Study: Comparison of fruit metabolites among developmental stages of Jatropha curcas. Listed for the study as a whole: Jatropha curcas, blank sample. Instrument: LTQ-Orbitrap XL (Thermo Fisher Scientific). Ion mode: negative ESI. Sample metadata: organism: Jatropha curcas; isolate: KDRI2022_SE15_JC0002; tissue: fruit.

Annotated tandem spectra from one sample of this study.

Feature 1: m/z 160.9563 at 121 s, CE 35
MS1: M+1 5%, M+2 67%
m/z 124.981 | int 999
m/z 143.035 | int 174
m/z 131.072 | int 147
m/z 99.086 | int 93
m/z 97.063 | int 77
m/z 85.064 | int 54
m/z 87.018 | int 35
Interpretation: Composition C6H3Cl2O-; not identified further. Possibly formed in the source.

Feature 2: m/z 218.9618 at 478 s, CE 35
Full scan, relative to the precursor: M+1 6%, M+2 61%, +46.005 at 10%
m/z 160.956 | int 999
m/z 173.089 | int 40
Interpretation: Composition C8H5Cl2O3-; not identified further.

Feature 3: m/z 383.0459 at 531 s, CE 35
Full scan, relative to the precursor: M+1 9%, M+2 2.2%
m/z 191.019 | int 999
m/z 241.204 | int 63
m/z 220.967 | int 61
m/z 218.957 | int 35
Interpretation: Composition C12H15O14-; not identified further. Another ion of the same compound would help confirm this.

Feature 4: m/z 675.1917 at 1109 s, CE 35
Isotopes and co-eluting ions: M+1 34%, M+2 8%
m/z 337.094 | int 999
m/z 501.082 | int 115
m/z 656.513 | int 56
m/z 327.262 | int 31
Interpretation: Composition C32H35O16-; not identified further. Another ion of the same compound would help confirm this.

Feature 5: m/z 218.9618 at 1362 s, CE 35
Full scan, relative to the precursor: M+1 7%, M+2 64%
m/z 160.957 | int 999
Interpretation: Composition C8H5Cl2O3-; not identified further.

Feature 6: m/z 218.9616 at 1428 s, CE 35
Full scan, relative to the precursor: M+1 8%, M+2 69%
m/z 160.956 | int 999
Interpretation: Composition C8H5Cl2O3-; not identified further. Class: Benzene and substituted derivatives.

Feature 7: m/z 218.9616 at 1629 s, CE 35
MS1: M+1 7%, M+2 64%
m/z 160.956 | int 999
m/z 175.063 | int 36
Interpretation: Composition C8H5Cl2O3-; not identified further.

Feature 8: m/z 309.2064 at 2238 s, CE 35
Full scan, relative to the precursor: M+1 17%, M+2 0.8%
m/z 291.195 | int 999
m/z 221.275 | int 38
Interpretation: Composition C18H29O4-; not identified further.

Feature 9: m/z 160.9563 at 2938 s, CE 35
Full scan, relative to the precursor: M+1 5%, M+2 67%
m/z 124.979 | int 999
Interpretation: Composition C6H3Cl2O-; not identified further. Possibly formed in the source.

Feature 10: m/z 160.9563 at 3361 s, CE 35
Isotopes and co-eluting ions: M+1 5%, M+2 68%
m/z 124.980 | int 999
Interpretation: Composition C6H3Cl2O-; not identified further.
